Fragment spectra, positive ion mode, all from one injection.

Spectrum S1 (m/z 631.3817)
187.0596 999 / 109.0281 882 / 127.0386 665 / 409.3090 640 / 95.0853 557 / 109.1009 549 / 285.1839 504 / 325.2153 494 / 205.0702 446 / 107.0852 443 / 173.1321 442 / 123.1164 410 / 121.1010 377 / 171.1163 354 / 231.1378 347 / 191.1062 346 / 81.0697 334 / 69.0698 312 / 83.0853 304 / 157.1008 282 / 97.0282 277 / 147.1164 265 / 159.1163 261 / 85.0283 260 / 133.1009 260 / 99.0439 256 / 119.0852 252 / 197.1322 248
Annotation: The ion is C36H55O9+. Likely class: Steroids and steroid derivatives. Retention time: 6.6 min.
Peak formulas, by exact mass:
- 409.3090 = C28H41O2+
- 325.2153 = C22H29O2+
- 285.1839 = C19H25O2+
- 231.1378 = C15H19O2+
- 205.0702 = C8H13O6+
- 197.1322 = C15H17+
- 191.1062 = C12H15O2+
- 187.0596 = C8H11O5+
- 173.1321 = C13H17+
- 171.1163 = C13H15+
- 159.1163 = C12H15+
- 157.1008 = C12H13+
- 147.1164 = C11H15+
- 133.1009 = C10H13+
- 127.0386 = C6H7O3+
- 119.0852 = C9H11+
- 109.1009 = C8H13+
- 109.0281 = C6H5O2+
- 107.0852 = C8H11+
- 99.0439 = C5H7O2+
- 97.0282 = C5H5O2+
- 95.0853 = C7H11+
- 85.0283 = C4H5O2+
- 83.0853 = C6H11+
- 81.0697 = C6H9+
- 69.0698 = C5H9+

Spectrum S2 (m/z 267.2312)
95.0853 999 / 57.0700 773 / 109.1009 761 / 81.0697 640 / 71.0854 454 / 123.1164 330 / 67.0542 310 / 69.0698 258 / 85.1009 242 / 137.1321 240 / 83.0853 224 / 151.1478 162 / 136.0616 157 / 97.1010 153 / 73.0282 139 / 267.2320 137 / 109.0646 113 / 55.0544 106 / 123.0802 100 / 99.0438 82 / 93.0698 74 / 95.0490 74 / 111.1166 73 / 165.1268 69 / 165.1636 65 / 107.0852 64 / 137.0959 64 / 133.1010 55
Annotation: The ion is C17H31O2+. Retention time: 6.8 min.
Peak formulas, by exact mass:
- 267.2320 = C17H31O2+ (precursor)
- 165.1636 = C12H21+
- 165.1268 = C11H17O+
- 151.1478 = C11H19+
- 137.1321 = C10H17+
- 137.0959 = C9H13O+
- 133.1010 = C10H13+
- 123.0802 = C8H11O+
- 111.1166 = C8H15+
- 109.1009 = C8H13+
- 109.0646 = C7H9O+
- 107.0852 = C8H11+
- 99.0438 = C5H7O2+
- 97.1010 = C7H13+
- 95.0853 = C7H11+
- 95.0490 = C6H7O+
- 93.0698 = C7H9+
- 85.1009 = C6H13+
- 83.0853 = C6H11+
- 81.0697 = C6H9+
- 73.0282 = C3H5O2+
- 71.0854 = C5H11+
- 69.0698 = C5H9+
- 67.0542 = C5H7+
- 57.0700 = C4H9+
- 55.0544 = C4H7+

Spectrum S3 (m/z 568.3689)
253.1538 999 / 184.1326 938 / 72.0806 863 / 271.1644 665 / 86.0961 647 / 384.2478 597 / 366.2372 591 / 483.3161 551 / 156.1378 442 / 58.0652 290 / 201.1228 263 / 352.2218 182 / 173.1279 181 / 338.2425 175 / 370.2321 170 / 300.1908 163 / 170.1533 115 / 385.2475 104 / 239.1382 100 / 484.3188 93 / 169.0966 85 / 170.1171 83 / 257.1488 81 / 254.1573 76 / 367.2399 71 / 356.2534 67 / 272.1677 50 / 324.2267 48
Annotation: Precursor ion composition C28H50N5O7+; no structure assigned. Retention time: 8.8 min.
Peak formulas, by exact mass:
- 483.3161 = C24H43N4O6+ (loss of C4H7NO)
- 384.2478 = C19H34N3O5+
- 370.2321 = C18H32N3O5+
- 366.2372 = C19H32N3O4+
- 356.2534 = C18H34N3O4+
- 352.2218 = C18H30N3O4+
- 338.2425 = C18H32N3O3+
- 324.2267 = C17H30N3O3+
- 300.1908 = C14H26N3O4+
- 271.1644 = C13H23N2O4+
- 257.1488 = C12H21N2O4+
- 253.1538 = C13H21N2O3+
- 239.1382 = C12H19N2O3+
- 201.1228 = C9H17N2O3+
- 184.1326 = C10H18NO2+
- 173.1279 = C8H17N2O2+
- 170.1533 = C10H20NO+
- 170.1171 = C9H16NO2+
- 169.0966 = C8H13N2O2+
- 156.1378 = C9H18NO+
- 86.0961 = C5H12N+
- 72.0806 = C4H10N+
- 58.0652 = C3H8N+

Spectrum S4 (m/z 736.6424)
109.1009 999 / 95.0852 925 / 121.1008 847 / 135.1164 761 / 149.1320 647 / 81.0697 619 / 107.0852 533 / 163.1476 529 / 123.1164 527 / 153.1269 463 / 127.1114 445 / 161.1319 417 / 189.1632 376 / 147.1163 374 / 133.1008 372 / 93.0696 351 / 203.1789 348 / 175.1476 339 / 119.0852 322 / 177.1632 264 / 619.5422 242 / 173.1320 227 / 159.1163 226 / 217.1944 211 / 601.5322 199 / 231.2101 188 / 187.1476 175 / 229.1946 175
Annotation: C45H86NO6+ fits the precursor and fragments; [M+NH4]+ of C45H82O6. Structure not assigned. Retention time: 7.9 min.
Peak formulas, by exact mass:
- 619.5422 = C43H71O2+
- 231.2101 = C17H27+
- 229.1946 = C17H25+
- 217.1944 = C16H25+
- 203.1789 = C15H23+
- 189.1632 = C14H21+
- 187.1476 = C14H19+
- 177.1632 = C13H21+
- 175.1476 = C13H19+
- 173.1320 = C13H17+
- 163.1476 = C12H19+
- 161.1319 = C12H17+
- 159.1163 = C12H15+
- 153.1269 = C10H17O+
- 149.1320 = C11H17+
- 147.1163 = C11H15+
- 135.1164 = C10H15+
- 133.1008 = C10H13+
- 127.1114 = C8H15O+
- 119.0852 = C9H11+
- 109.1009 = C8H13+
- 107.0852 = C8H11+
- 95.0852 = C7H11+
- 93.0696 = C7H9+
- 81.0697 = C6H9+

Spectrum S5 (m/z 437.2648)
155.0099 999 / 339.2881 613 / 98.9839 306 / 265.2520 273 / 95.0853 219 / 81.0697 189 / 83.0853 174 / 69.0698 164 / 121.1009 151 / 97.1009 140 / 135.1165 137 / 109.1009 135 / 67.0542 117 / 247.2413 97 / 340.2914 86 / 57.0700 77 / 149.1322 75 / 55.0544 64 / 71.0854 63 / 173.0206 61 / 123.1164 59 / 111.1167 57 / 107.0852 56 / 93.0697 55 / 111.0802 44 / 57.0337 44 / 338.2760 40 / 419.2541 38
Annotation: C21H41O7P, seen as [M+H]+: LPA 18:1. Double-bond position and branching are not determined. Retention time: 7.3 min.
Peak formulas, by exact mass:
- 339.2881 = C21H39O3+ (loss of H3PO4)
- 265.2520 = C18H33O+
- 247.2413 = C18H31+
- 173.0206 = C3H10O6P+
- 155.0099 = C3H8O5P+
- 149.1322 = C11H17+
- 135.1165 = C10H15+
- 111.1167 = C8H15+
- 111.0802 = C7H11O+
- 109.1009 = C8H13+
- 107.0852 = C8H11+
- 98.9839 = H4O4P+
- 97.1009 = C7H13+
- 95.0853 = C7H11+
- 93.0697 = C7H9+
- 83.0853 = C6H11+
- 81.0697 = C6H9+

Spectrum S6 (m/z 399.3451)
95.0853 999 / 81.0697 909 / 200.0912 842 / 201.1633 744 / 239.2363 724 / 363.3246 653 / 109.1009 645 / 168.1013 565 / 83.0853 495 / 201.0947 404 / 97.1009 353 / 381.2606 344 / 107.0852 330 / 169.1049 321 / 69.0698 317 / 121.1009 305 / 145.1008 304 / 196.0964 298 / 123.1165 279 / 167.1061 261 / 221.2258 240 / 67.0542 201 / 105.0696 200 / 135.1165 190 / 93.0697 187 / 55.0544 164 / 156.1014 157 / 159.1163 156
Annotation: C24H47O4+; most likely C24H46O4 as [M+H]+. No structure assigned. Retention time: 7.5 min.
Peak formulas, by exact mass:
- 363.3246 = C24H43O2+ (loss of 2 H2O)
- 239.2363 = C16H31O+
- 221.2258 = C16H29+
- 201.1633 = C15H21+
- 167.1061 = C10H15O2+
- 159.1163 = C12H15+
- 145.1008 = C11H13+
- 135.1165 = C10H15+
- 109.1009 = C8H13+
- 107.0852 = C8H11+
- 105.0696 = C8H9+
- 97.1009 = C7H13+
- 95.0853 = C7H11+
- 93.0697 = C7H9+
- 83.0853 = C6H11+
- 81.0697 = C6H9+
- 69.0698 = C5H9+
- 67.0542 = C5H7+
- 55.0544 = C4H7+

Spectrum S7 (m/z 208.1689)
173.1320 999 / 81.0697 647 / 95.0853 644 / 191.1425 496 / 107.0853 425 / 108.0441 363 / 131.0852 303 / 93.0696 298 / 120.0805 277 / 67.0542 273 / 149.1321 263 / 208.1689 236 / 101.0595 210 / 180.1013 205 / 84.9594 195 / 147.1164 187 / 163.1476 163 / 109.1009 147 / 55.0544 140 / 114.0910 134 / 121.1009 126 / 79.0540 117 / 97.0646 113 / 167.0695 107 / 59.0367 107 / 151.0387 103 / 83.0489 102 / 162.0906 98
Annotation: The ion is C13H22NO+. Retention time: 8.4 min.
Peak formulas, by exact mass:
- 208.1689 = C13H22NO+ (precursor)
- 191.1425 = C13H19O+ (loss of NH3)
- 173.1320 = C13H17+ (loss of H2O + NH3)
- 163.1476 = C12H19+ (loss of CH3NO)
- 149.1321 = C11H17+ (loss of C2H5NO)
- 147.1164 = C11H15+ (loss of C2H7NO)
- 131.0852 = C10H11+ (loss of C3H11NO)
- 120.0805 = C8H10N+ (loss of C5H12O)
- 114.0910 = C6H12NO+ (loss of C7H10)
- 109.1009 = C8H13+ (loss of C5H9NO)
- 108.0441 = C6H6NO+
- 107.0853 = C8H11+
- 97.0646 = C6H9O+
- 95.0853 = C7H11+
- 93.0696 = C7H9+
- 83.0489 = C5H7O+
- 81.0697 = C6H9+
- 79.0540 = C6H7+
- 67.0542 = C5H7+
- 55.0544 = C4H7+

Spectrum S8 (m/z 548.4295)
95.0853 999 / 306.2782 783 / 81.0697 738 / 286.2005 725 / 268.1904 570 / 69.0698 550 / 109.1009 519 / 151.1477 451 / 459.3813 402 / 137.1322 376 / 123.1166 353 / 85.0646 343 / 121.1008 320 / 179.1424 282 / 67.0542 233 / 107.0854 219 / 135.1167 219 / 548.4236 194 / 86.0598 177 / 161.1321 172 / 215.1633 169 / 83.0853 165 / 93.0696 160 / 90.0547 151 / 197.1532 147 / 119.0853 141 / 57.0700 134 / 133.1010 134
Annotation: The ion is C33H58NO5+. Retention time: 9.1 min.
Peak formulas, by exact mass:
- 548.4236 = C33H58NO5+ (precursor)
- 459.3813 = C30H51O3+ (loss of C3H7NO2)
- 306.2782 = C20H36NO+
- 286.2005 = C15H28NO4+
- 268.1904 = C15H26NO3+
- 215.1633 = C12H23O3+
- 197.1532 = C12H21O2+
- 179.1424 = C12H19O+
- 161.1321 = C12H17+
- 151.1477 = C11H19+
- 137.1322 = C10H17+
- 135.1167 = C10H15+
- 133.1010 = C10H13+
- 119.0853 = C9H11+
- 109.1009 = C8H13+
- 107.0854 = C8H11+
- 95.0853 = C7H11+
- 93.0696 = C7H9+
- 90.0547 = C3H8NO2+
- 86.0598 = C4H8NO+
- 85.0646 = C5H9O+
- 83.0853 = C6H11+
- 81.0697 = C6H9+
- 69.0698 = C5H9+
- 67.0542 = C5H7+
- 57.0700 = C4H9+

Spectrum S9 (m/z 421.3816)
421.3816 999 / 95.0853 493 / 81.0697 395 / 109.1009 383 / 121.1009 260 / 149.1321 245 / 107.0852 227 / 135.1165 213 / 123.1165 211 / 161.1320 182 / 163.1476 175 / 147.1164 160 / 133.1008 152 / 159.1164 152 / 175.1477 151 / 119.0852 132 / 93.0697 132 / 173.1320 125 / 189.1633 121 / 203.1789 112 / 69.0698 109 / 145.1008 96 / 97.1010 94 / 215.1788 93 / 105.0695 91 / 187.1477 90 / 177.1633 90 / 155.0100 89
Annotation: The ion is C31H49+. Retention time: 8.5 min.
Peak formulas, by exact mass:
- 421.3816 = C31H49+ (precursor)
- 215.1788 = C16H23+
- 203.1789 = C15H23+
- 189.1633 = C14H21+
- 187.1477 = C14H19+
- 177.1633 = C13H21+
- 175.1477 = C13H19+
- 173.1320 = C13H17+
- 163.1476 = C12H19+
- 161.1320 = C12H17+
- 159.1164 = C12H15+
- 149.1321 = C11H17+
- 147.1164 = C11H15+
- 145.1008 = C11H13+
- 135.1165 = C10H15+
- 133.1008 = C10H13+
- 119.0852 = C9H11+
- 109.1009 = C8H13+
- 107.0852 = C8H11+
- 105.0695 = C8H9+
- 97.1010 = C7H13+
- 95.0853 = C7H11+
- 93.0697 = C7H9+
- 81.0697 = C6H9+
- 69.0698 = C5H9+

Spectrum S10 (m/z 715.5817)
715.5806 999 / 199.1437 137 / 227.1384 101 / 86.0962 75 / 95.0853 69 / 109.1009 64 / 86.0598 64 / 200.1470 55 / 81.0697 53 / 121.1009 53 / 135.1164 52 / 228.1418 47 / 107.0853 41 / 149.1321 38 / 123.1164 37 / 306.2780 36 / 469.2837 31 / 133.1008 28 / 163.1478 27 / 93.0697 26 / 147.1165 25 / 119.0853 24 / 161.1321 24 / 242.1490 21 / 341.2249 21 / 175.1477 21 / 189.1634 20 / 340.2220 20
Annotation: Best ion formula, uncertain: C40H79N2O8+. This ion alone may not settle the call. Retention time: 7.3 min.
Peak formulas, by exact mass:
- 715.5806 = C40H79N2O8+ (precursor)
- 341.2249 = C26H29+
- 306.2780 = C20H36NO+
- 227.1384 = C11H19N2O3+
- 199.1437 = C10H19N2O2+
- 189.1634 = C14H21+
- 175.1477 = C13H19+
- 163.1478 = C12H19+
- 161.1321 = C12H17+
- 149.1321 = C11H17+
- 147.1165 = C11H15+
- 135.1164 = C10H15+
- 133.1008 = C10H13+
- 119.0853 = C9H11+
- 109.1009 = C8H13+
- 107.0853 = C8H11+
- 95.0853 = C7H11+
- 93.0697 = C7H9+
- 86.0962 = C5H12N+
- 86.0598 = C4H8NO+
- 81.0697 = C6H9+

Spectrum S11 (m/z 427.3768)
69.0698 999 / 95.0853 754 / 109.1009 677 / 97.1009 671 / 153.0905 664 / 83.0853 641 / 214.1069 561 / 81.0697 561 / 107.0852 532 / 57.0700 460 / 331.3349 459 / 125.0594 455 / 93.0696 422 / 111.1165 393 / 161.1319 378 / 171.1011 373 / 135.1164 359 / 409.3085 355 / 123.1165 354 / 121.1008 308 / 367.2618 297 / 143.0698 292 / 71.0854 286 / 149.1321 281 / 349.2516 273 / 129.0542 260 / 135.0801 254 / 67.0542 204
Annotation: C26H51O4+; most likely C26H50O4 as [M+H]+. No structure assigned. Retention time: 8.3 min.
Peak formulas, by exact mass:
- 331.3349 = C24H43+ (loss of C2H8O4)
- 171.1011 = C9H15O3+
- 161.1319 = C12H17+
- 153.0905 = C9H13O2+
- 149.1321 = C11H17+
- 143.0698 = C7H11O3+
- 135.1164 = C10H15+
- 135.0801 = C9H11O+
- 129.0542 = C6H9O3+
- 125.0594 = C7H9O2+
- 111.1165 = C8H15+
- 109.1009 = C8H13+
- 107.0852 = C8H11+
- 97.1009 = C7H13+
- 95.0853 = C7H11+
- 93.0696 = C7H9+
- 83.0853 = C6H11+
- 81.0697 = C6H9+
- 71.0854 = C5H11+
- 69.0698 = C5H9+
- 67.0542 = C5H7+
- 57.0700 = C4H9+

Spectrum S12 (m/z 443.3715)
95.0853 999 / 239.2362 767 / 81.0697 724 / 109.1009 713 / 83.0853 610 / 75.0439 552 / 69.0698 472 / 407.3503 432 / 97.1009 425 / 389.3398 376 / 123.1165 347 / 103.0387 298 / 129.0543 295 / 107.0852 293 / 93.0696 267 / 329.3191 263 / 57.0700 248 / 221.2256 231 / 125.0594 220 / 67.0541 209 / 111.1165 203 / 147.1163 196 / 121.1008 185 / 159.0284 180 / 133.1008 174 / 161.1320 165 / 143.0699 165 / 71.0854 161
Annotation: Best ion formula, uncertain: C26H51O5+. Retention time: 7.2 min.
Peak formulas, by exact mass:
- 407.3503 = C26H47O3+ (loss of 2 H2O)
- 389.3398 = C26H45O2+ (loss of 3 H2O)
- 329.3191 = C24H41+
- 239.2362 = C16H31O+
- 221.2256 = C16H29+
- 161.1320 = C12H17+
- 147.1163 = C11H15+
- 143.0699 = C7H11O3+
- 133.1008 = C10H13+
- 129.0543 = C6H9O3+
- 125.0594 = C7H9O2+
- 111.1165 = C8H15+
- 109.1009 = C8H13+
- 107.0852 = C8H11+
- 103.0387 = C4H7O3+
- 97.1009 = C7H13+
- 95.0853 = C7H11+
- 93.0696 = C7H9+
- 83.0853 = C6H11+
- 81.0697 = C6H9+
- 75.0439 = C3H7O2+
- 71.0854 = C5H11+
- 69.0698 = C5H9+
- 67.0541 = C5H7+
- 57.0700 = C4H9+

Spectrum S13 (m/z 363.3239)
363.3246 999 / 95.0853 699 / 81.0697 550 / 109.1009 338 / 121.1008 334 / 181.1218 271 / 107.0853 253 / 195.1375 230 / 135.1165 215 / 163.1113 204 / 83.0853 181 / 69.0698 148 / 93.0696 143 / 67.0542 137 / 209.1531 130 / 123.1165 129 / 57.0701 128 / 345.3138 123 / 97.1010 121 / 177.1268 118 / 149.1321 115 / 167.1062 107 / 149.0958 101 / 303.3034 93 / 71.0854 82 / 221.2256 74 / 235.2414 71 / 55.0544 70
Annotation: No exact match. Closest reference: FA 20:3 ([M+H]+ 307.2632), shifted by +56.0626 (+C4H8). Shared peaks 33, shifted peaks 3. Likely C24H42O2, observed as [M+H]+. Likely change: C4H8 more (longer chain). The link is tentative. Retention time: 8.3 min.
Peak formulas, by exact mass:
- 363.3246 = C24H43O2+ (precursor)
- 345.3138 = C24H41O+ (loss of H2O)
- 303.3034 = C22H39+ (loss of C2H4O2)
- 195.1375 = C12H19O2+
- 181.1218 = C11H17O2+
- 177.1268 = C12H17O+
- 167.1062 = C10H15O2+
- 163.1113 = C11H15O+
- 149.1321 = C11H17+
- 149.0958 = C10H13O+
- 135.1165 = C10H15+
- 109.1009 = C8H13+
- 107.0853 = C8H11+
- 97.1010 = C7H13+
- 95.0853 = C7H11+
- 93.0696 = C7H9+
- 83.0853 = C6H11+
- 81.0697 = C6H9+
- 71.0854 = C5H11+
- 69.0698 = C5H9+
- 67.0542 = C5H7+
- 57.0701 = C4H9+
- 55.0544 = C4H7+

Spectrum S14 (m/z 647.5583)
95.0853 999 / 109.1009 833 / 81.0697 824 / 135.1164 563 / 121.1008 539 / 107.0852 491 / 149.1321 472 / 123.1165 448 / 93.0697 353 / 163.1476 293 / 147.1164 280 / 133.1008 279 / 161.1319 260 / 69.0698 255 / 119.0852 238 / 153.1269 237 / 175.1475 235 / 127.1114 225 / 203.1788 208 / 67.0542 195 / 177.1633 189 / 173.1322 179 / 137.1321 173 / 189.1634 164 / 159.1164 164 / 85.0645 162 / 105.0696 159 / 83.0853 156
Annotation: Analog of DG 36:2; mass difference +26.0157, +C2H2. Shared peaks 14, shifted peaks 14. Ion C41H75O5+, neutral C41H74O5. Treat the relationship as a lead only. Retention time: 7.3 min.
Peak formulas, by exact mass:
- 203.1788 = C15H23+
- 189.1634 = C14H21+
- 177.1633 = C13H21+
- 175.1475 = C13H19+
- 173.1322 = C13H17+
- 163.1476 = C12H19+
- 161.1319 = C12H17+
- 159.1164 = C12H15+
- 153.1269 = C10H17O+
- 149.1321 = C11H17+
- 147.1164 = C11H15+
- 137.1321 = C10H17+
- 135.1164 = C10H15+
- 133.1008 = C10H13+
- 119.0852 = C9H11+
- 109.1009 = C8H13+
- 107.0852 = C8H11+
- 105.0696 = C8H9+
- 95.0853 = C7H11+
- 93.0697 = C7H9+
- 85.0645 = C5H9O+
- 83.0853 = C6H11+
- 81.0697 = C6H9+
- 69.0698 = C5H9+
- 67.0542 = C5H7+

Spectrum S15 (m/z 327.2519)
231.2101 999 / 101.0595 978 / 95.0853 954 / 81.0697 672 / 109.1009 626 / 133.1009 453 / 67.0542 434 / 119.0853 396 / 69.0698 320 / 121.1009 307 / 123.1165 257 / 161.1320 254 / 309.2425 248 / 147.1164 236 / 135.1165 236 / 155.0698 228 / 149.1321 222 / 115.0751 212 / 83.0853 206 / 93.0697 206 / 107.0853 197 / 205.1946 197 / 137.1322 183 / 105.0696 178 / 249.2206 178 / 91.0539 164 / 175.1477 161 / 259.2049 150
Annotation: C19H35O4+; most likely C19H34O4 as [M+H]+. No structure assigned. Retention time: 6.7 min.
Peak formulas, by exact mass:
- 309.2425 = C19H33O3+ (loss of H2O)
- 259.2049 = C18H27O+ (loss of CH8O3)
- 249.2206 = C17H29O+ (loss of C2H6O3)
- 231.2101 = C17H27+ (loss of C2H8O4)
- 205.1946 = C15H25+
- 175.1477 = C13H19+
- 161.1320 = C12H17+
- 155.0698 = C8H11O3+
- 149.1321 = C11H17+
- 147.1164 = C11H15+
- 137.1322 = C10H17+
- 135.1165 = C10H15+
- 133.1009 = C10H13+
- 119.0853 = C9H11+
- 115.0751 = C6H11O2+
- 109.1009 = C8H13+
- 107.0853 = C8H11+
- 105.0696 = C8H9+
- 101.0595 = C5H9O2+
- 95.0853 = C7H11+
- 93.0697 = C7H9+
- 91.0539 = C7H7+
- 83.0853 = C6H11+
- 81.0697 = C6H9+
- 69.0698 = C5H9+
- 67.0542 = C5H7+

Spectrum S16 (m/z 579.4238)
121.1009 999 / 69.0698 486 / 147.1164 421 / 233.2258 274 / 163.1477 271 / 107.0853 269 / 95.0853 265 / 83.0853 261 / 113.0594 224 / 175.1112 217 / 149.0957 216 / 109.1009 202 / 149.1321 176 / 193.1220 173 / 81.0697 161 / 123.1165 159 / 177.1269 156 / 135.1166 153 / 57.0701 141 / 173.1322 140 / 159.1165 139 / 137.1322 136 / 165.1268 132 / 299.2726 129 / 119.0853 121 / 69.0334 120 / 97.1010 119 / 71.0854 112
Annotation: C34H59O7+; most likely C34H58O7 as [M+H]+. No structure assigned. Retention time: 6.8 min.
Peak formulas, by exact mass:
- 299.2726 = C22H35+
- 233.2258 = C17H29+
- 193.1220 = C12H17O2+
- 177.1269 = C12H17O+
- 175.1112 = C12H15O+
- 173.1322 = C13H17+
- 165.1268 = C11H17O+
- 163.1477 = C12H19+
- 159.1165 = C12H15+
- 149.1321 = C11H17+
- 149.0957 = C10H13O+
- 147.1164 = C11H15+
- 137.1322 = C10H17+
- 135.1166 = C10H15+
- 119.0853 = C9H11+
- 113.0594 = C6H9O2+
- 109.1009 = C8H13+
- 107.0853 = C8H11+
- 97.1010 = C7H13+
- 95.0853 = C7H11+
- 83.0853 = C6H11+
- 81.0697 = C6H9+
- 71.0854 = C5H11+
- 69.0698 = C5H9+
- 69.0334 = C4H5O+
- 57.0701 = C4H9+

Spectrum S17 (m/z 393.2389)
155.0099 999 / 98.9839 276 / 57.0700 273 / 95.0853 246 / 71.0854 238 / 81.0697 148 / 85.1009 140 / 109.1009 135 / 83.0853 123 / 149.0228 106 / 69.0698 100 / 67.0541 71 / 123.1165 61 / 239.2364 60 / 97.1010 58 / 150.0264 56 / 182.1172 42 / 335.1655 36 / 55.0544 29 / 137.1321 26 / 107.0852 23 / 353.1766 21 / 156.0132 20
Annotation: The ion is C19H38O6P+. Retention time: 6.8 min.
Candidates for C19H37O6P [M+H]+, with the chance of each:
- CPA(16:0/0:0), CCCCCCCCCCCCCCCC(=O)OCC1COP(=O)(O)O1 (30%)
- other (70%)
Peak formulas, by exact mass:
- 239.2364 = C16H31O+
- 155.0099 = C3H8O5P+
- 149.0228 = C8H5O3+
- 109.1009 = C8H13+
- 98.9839 = H4O4P+
- 97.1010 = C7H13+
- 95.0853 = C7H11+
- 85.1009 = C6H13+
- 83.0853 = C6H11+
- 81.0697 = C6H9+
- 71.0854 = C5H11+
- 69.0698 = C5H9+
- 67.0541 = C5H7+
- 57.0700 = C4H9+

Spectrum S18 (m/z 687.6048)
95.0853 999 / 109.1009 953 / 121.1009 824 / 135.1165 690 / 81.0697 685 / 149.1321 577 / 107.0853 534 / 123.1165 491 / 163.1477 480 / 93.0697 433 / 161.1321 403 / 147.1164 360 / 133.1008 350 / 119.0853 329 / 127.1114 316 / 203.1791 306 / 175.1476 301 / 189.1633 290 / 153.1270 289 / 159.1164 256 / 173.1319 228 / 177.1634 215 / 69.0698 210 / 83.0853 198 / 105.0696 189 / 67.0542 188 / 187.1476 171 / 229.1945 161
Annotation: Best formula C48H78O2 as [M+H]+; not identified further. Retention time: 8.9 min.
Peak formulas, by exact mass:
- 229.1945 = C17H25+
- 203.1791 = C15H23+
- 189.1633 = C14H21+
- 187.1476 = C14H19+
- 177.1634 = C13H21+
- 175.1476 = C13H19+
- 173.1319 = C13H17+
- 163.1477 = C12H19+
- 161.1321 = C12H17+
- 159.1164 = C12H15+
- 153.1270 = C10H17O+
- 149.1321 = C11H17+
- 147.1164 = C11H15+
- 135.1165 = C10H15+
- 133.1008 = C10H13+
- 127.1114 = C8H15O+
- 119.0853 = C9H11+
- 109.1009 = C8H13+
- 107.0853 = C8H11+
- 105.0696 = C8H9+
- 95.0853 = C7H11+
- 93.0697 = C7H9+
- 83.0853 = C6H11+
- 81.0697 = C6H9+
- 69.0698 = C5H9+
- 67.0542 = C5H7+

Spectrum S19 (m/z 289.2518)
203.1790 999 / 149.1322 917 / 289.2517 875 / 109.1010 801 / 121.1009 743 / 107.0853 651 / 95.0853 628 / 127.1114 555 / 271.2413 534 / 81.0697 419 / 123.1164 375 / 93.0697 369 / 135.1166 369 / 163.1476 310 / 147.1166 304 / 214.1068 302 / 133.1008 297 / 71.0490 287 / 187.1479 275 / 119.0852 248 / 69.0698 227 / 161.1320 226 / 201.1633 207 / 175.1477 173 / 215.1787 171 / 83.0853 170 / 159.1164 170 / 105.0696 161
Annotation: The ion is C20H33O+. Retention time: 8.0 min.
Peak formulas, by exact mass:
- 289.2517 = C20H33O+ (precursor)
- 271.2413 = C20H31+ (loss of H2O)
- 215.1787 = C16H23+ (loss of C4H10O)
- 203.1790 = C15H23+ (loss of C5H10O)
- 201.1633 = C15H21+ (loss of C5H12O)
- 187.1479 = C14H19+
- 175.1477 = C13H19+
- 163.1476 = C12H19+
- 161.1320 = C12H17+
- 159.1164 = C12H15+
- 149.1322 = C11H17+
- 147.1166 = C11H15+
- 135.1166 = C10H15+
- 133.1008 = C10H13+
- 127.1114 = C8H15O+
- 119.0852 = C9H11+
- 109.1010 = C8H13+
- 107.0853 = C8H11+
- 105.0696 = C8H9+
- 95.0853 = C7H11+
- 93.0697 = C7H9+
- 83.0853 = C6H11+
- 81.0697 = C6H9+
- 71.0490 = C4H7O+
- 69.0698 = C5H9+

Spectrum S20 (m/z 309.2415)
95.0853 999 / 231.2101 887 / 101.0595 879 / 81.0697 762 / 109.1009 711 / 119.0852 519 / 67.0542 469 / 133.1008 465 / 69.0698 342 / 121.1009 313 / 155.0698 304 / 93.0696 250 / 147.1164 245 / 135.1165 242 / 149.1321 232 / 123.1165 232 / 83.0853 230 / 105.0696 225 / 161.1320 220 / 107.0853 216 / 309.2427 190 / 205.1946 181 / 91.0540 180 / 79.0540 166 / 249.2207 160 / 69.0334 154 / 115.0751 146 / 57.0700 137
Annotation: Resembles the [M+H-H2O]+ spectrum of FA 18:2 (m/z 263.2369); the precursor differs by +CH2O2. (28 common, 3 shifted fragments) Ion formula C19H33O3+. The scaffold is a hypothesis. May be an in-source fragment of S15. Retention time: 6.7 min.
Peak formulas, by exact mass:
- 309.2427 = C19H33O3+ (precursor)
- 161.1320 = C12H17+
- 155.0698 = C8H11O3+
- 149.1321 = C11H17+
- 147.1164 = C11H15+
- 135.1165 = C10H15+
- 133.1008 = C10H13+
- 119.0852 = C9H11+
- 115.0751 = C6H11O2+
- 109.1009 = C8H13+
- 107.0853 = C8H11+
- 105.0696 = C8H9+
- 101.0595 = C5H9O2+
- 95.0853 = C7H11+
- 93.0696 = C7H9+
- 91.0540 = C7H7+
- 83.0853 = C6H11+
- 81.0697 = C6H9+
- 79.0540 = C6H7+
- 69.0698 = C5H9+
- 67.0542 = C5H7+
- 57.0700 = C4H9+

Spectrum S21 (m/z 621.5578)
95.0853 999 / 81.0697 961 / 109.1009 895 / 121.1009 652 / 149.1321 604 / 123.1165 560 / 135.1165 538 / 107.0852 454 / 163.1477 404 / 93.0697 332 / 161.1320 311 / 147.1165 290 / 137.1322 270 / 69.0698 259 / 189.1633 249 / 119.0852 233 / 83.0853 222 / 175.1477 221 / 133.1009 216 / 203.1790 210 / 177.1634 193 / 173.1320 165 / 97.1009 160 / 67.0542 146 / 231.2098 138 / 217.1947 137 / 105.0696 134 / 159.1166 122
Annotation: The ion is best explained as C43H73O2+. Retention time: 8.3 min.
Peak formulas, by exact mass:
- 231.2098 = C17H27+
- 217.1947 = C16H25+
- 203.1790 = C15H23+
- 189.1633 = C14H21+
- 177.1634 = C13H21+
- 175.1477 = C13H19+
- 173.1320 = C13H17+
- 163.1477 = C12H19+
- 161.1320 = C12H17+
- 159.1166 = C12H15+
- 149.1321 = C11H17+
- 147.1165 = C11H15+
- 137.1322 = C10H17+
- 135.1165 = C10H15+
- 133.1009 = C10H13+
- 119.0852 = C9H11+
- 109.1009 = C8H13+
- 107.0852 = C8H11+
- 105.0696 = C8H9+
- 97.1009 = C7H13+
- 95.0853 = C7H11+
- 93.0697 = C7H9+
- 83.0853 = C6H11+
- 81.0697 = C6H9+
- 69.0698 = C5H9+
- 67.0542 = C5H7+

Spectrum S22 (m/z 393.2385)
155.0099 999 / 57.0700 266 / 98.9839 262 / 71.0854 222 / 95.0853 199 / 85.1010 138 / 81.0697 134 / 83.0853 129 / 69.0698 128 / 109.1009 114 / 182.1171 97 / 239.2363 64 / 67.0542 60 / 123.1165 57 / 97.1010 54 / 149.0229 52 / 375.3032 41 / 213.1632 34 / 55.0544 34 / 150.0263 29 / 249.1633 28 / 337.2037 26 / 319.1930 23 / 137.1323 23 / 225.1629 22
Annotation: The ion is C19H38O6P+. Likely class: Glycerophospholipids. Retention time: 7.7 min.
Candidates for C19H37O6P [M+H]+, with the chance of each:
- CPA(16:0/0:0), CCCCCCCCCCCCCCCC(=O)OCC1COP(=O)(O)O1 (30%)
- other (70%)
Peak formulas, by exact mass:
- 239.2363 = C16H31O+
- 155.0099 = C3H8O5P+
- 149.0229 = C8H5O3+
- 109.1009 = C8H13+
- 98.9839 = H4O4P+
- 97.1010 = C7H13+
- 95.0853 = C7H11+
- 85.1010 = C6H13+
- 83.0853 = C6H11+
- 81.0697 = C6H9+
- 71.0854 = C5H11+
- 69.0698 = C5H9+
- 67.0542 = C5H7+
- 57.0700 = C4H9+

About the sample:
Sample origin: Alternaria
Acquired on: Q Exactive
Run details: material: fungal culture extract; method: C18 reverse phase, positive ESI, Q Exactive; extract: ethyl acetate; time: 3 weeks
Data set: Chemical and Genetic Fungal Diversity
Accession: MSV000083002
